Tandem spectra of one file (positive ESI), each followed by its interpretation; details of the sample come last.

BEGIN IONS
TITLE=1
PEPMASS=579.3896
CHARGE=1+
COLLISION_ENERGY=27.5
55.0552 42 C4H7+
67.0551 100 C5H7+
69.0706 26 C5H9+
79.0550 54 C6H7+
81.0706 80 C6H9+
83.0863 22 C6H11+
91.0548 50 C7H7+
93.0704 65 C7H9+
95.0861 56 C7H11+
105.0704 26 C8H9+
107.0860 46 C8H11+
109.1016 40 C8H13+
119.0861 29 C9H11+
121.1013 34 C9H13+
131.0857 21 C10H11+
133.1017 23 C10H13+
135.1170 23 C10H15+
145.1014 26 C11H13+
335.2577 24 C21H35O3+
543.3679 34 C33H51O6+
561.3792 54 C33H53O7+
579.3865 42 C33H55O8+ (precursor)
END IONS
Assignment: Composition C33H55O8+; not identified further. (p = 0.97).

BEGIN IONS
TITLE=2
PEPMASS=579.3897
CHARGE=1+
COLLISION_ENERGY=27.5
55.0552 41 C4H7+
67.0551 100 C5H7+
69.0708 23 C5H9+
79.0550 53 C6H7+
81.0706 71 C6H9+
83.0862 20 C6H11+
91.0548 39 C7H7+
93.0705 64 C7H9+
95.0861 49 C7H11+
105.0704 29 C8H9+
107.0860 36 C8H11+
109.1016 53 C8H13+
119.0860 30 C9H11+
121.1015 38 C9H13+
131.0857 23 C10H11+
133.1015 20 C10H13+
135.1170 21 C10H15+
335.2590 24 C21H35O3+
489.3584 42 C30H49O5+
543.3688 22 C33H51O6+
561.3787 42 C33H53O7+
579.3881 30 C33H55O8+ (precursor)
END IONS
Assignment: Composition C33H55O8+; not identified further. (p = 0.97).

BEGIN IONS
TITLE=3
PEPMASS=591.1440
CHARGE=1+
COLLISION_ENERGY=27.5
231.0804 5 C17H11O+
247.0751 3 C17H11O2+
258.0679 5 C18H10O2+•
259.0754 35 C18H11O2+
271.0752 2 C19H11O2+
273.0549 3
275.0703 10 C18H11O3+
287.0703 2 C19H11O3+
289.0857 3 C19H13O3+
297.0544 2
315.0653 3 C20H11O4+
471.1381 3 C35H19O2+
489.1481 3 C35H21O3+
499.1329 5 C36H19O3+
500.1410 4 C36H20O3+•
516.1362 3
517.1435 13 C36H21O4+
527.1271 4 C37H19O4+
545.1385 23 C37H21O5+
563.1505 2 C37H23O6+
573.1332 33 C38H21O6+
591.1437 100 C38H23O7+ (precursor)
END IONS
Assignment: Composition C38H23O7+; not identified further. (p = 0.99).

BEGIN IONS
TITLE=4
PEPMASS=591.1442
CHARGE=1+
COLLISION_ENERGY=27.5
231.0806 5 C17H11O+
247.0757 3 C17H11O2+
258.0681 4 C18H10O2+•
259.0755 31 C18H11O2+
271.0755 3 C19H11O2+
273.0546 2
275.0702 8 C18H11O3+
287.0706 2 C19H11O3+
289.0858 4 C19H13O3+
297.0547 2
315.0645 2
471.1384 3 C35H19O2+
489.1485 2 C35H21O3+
499.1338 4 C36H19O3+
500.1410 5 C36H20O3+•
516.1361 3 C36H20O4+•
517.1440 12 C36H21O4+
527.1283 4 C37H19O4+
545.1389 20 C37H21O5+
563.1520 2 C37H23O6+
573.1336 30 C38H21O6+
591.1440 100 C38H23O7+ (precursor)
END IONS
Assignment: Composition C38H23O7+; not identified further. (p = 0.99).

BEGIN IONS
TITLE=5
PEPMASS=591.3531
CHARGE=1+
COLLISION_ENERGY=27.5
55.0550 26 C4H7+
67.0551 47 C5H7+
79.0550 51 C6H7+
81.0706 78 C6H9+
91.0548 31 C7H7+
93.0705 59 C7H9+
95.0498 28 C6H7O+
95.0861 44 C7H11+
105.0704 33 C8H9+
107.0860 45 C8H11+
117.0702 20 C9H9+
119.0859 31 C9H11+
135.1170 46 C10H15+
145.1015 41 C11H13+
163.1120 68 C11H15O+
227.1277 100 C12H19O4+
273.1850 23 C18H25O2+
283.1537 40 C15H23O5+
291.1958 62 C18H27O3+
365.2325 31 C21H33O5+
573.3418 43 C33H49O8+
591.3510 35 C33H51O9+ (precursor)
END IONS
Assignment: Composition C33H51O9+; not identified further. (p = 0.93).

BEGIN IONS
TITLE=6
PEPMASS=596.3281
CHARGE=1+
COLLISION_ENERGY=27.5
55.0551 52 C4H7+
57.0344 21 C3H5O+
67.0551 100 C5H7+
69.0707 17 C5H9+
79.0550 26 C6H7+
81.0706 36 C6H9+
83.0499 16 C5H7O+
83.0863 22 C6H11+
85.0291 27 C4H5O2+
91.0549 20 C7H7+
95.0861 16 C7H11+
97.1018 34 C7H13+
107.0861 21 C8H11+
109.1016 82 C8H13+
125.0965 46 C8H13O+
163.1118 19 C11H15O+
173.1174 46 C9H17O3+
227.1277 18 C12H19O4+
229.1437 75 C12H21O4+
257.1387 27 C13H21O5+
283.1548 19 C15H23O5+
301.1649 47 C15H25O6+
END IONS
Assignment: C27H50NO13+; most likely C27H46O13 as [M+NH4]+. No structure assigned. (p = 0.93).

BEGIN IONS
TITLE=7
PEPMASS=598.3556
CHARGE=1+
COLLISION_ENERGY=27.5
86.0971 100 C5H12N+
98.0972 10 C6H12N+
127.0503 8 C5H7N2O2+
143.1179 19 C7H15N2O+
145.0604 7 C5H9N2O3+
154.1588 5 C10H20N+
171.1129 10 C8H15N2O2+
184.0721 9 C7H10N3O3+
185.1288 5 C9H17N2O2+
211.1804 20 C12H23N2O+
213.1236 5 C10H17N2O3+
239.1754 8 C13H23N2O2+
252.1349 9 C12H18N3O3+
269.1605 5
270.1450 7 C12H20N3O4+
383.2279 6
467.2619 11 C21H35N6O6+
485.2730 10 C21H37N6O7+
562.3364 6 C27H44N7O6+
570.3612 21 C26H48N7O7+
580.3458 29 C27H46N7O7+
598.3573 14 C27H48N7O8+ (precursor)
END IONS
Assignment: C27H48N7O8+; most likely C27H47N7O8 as [M+H]+. No structure assigned. Likely class: Carboxylic acids and derivatives. (p = 0.99).

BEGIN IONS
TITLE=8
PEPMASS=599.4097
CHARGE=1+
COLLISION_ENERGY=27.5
81.0706 21 C6H9+
91.0548 20 C7H7+
93.0704 41 C7H9+
95.0861 21 C7H11+
105.0703 33 C8H9+
107.0859 25 C8H11+
119.0858 31 C9H11+
121.1014 53 C9H13+
131.0855 14 C10H11+
133.1013 22 C10H13+
143.0857 16 C11H11+
145.1012 25 C11H13+
149.0961 16 C10H13O+
151.0752 17 C9H11O2+
157.1014 20 C12H13+
159.1169 15 C12H15+
167.1067 86 C10H15O2+
171.1167 14 C13H15+
221.1541 20 C14H21O2+
233.1534 26 C15H21O2+
581.3995 25 C40H53O3+
599.4091 100 C40H55O4+ (precursor)
END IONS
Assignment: Composition C40H55O4+; not identified further. Likely class: Prenol lipids. (p = 0.94).

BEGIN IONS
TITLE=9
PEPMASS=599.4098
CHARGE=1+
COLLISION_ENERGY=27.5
67.0550 15 C5H7+
81.0706 19 C6H9+
91.0549 16 C7H7+
93.0705 25 C7H9+
95.0861 16 C7H11+
105.0702 32 C8H9+
107.0859 24 C8H11+
119.0857 27 C9H11+
121.1015 29 C9H13+
131.0858 19 C10H11+
133.1013 20 C10H13+
143.0856 18 C11H11+
145.1013 21 C11H13+
157.1012 25 C12H13+
165.0914 17 C10H13O2+
167.1065 26 C10H15O2+
171.1171 19 C13H15+
183.1165 16 C14H15+
221.1544 24 C14H21O2+
233.1545 26 C15H21O2+
507.3474 50 C33H47O4+
599.4095 100 C40H55O4+ (precursor)
END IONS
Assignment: Composition C40H55O4+; not identified further. Likely class: Prenol lipids. (p = 0.96).

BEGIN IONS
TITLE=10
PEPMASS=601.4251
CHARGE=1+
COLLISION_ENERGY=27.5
67.0551 34 C5H7+
79.0550 40 C6H7+
81.0705 50 C6H9+
91.0548 59 C7H7+
93.0705 74 C7H9+
95.0861 44 C7H11+
105.0703 100 C8H9+
107.0859 79 C8H11+
109.1015 40 C8H13+
119.0858 100 C9H11+
121.1015 95 C9H13+
131.0857 45 C10H11+
133.1013 66 C10H13+
143.0858 45 C11H11+
145.1013 73 C11H13+
157.1014 67 C12H13+
159.1169 42 C12H15+
167.1068 71 C10H15O2+
171.1172 40 C13H15+
183.1173 32 C14H15+
209.1334 32 C16H17+
233.1532 36 C15H21O2+
END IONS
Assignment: Composition C40H57O4+; not identified further. Likely class: Prenol lipids. (p = 0.99).

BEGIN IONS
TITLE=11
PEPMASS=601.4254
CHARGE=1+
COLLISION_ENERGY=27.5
67.0550 39 C5H7+
79.0549 40 C6H7+
81.0706 57 C6H9+
91.0548 58 C7H7+
93.0704 85 C7H9+
95.0860 47 C7H11+
105.0703 100 C8H9+
107.0859 84 C8H11+
109.1016 44 C8H13+
119.0858 100 C9H11+
121.1014 98 C9H13+
131.0857 52 C10H11+
133.1013 75 C10H13+
143.0855 40 C11H11+
145.1013 86 C11H13+
157.1012 62 C12H13+
159.1169 46 C12H15+
167.1067 79 C10H15O2+
169.1011 33 C13H13+
171.1169 43 C13H15+
221.1540 33 C14H21O2+
233.1533 36 C15H21O2+
END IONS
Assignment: Composition C40H57O4+; not identified further. Likely class: Prenol lipids. (p = 0.99).

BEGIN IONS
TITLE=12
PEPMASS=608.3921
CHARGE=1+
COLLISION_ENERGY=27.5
55.0551 5 C4H7+
57.0708 14 C4H9+
67.0551 38 C5H7+
71.0863 11 C5H11+
81.0706 11 C6H9+
83.0862 5 C6H11+
85.1018 5 C6H13+
95.0861 10 C7H11+
109.1015 35 C8H13+
173.1176 5 C9H17O3+
198.1489 6 C11H20NO2+
467.3734 100 C28H51O5+
590.3806 9
END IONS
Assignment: Composition C30H59NO9P+; not identified further. Likely class: Glycerophospholipids. (p = 0.99).

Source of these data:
Organism listed for the study: Musa balbisiana
Acquired on: Q Exactive
Data set: Reference metabolome of Musa balbisiana, several tissues, redundant spectra removed
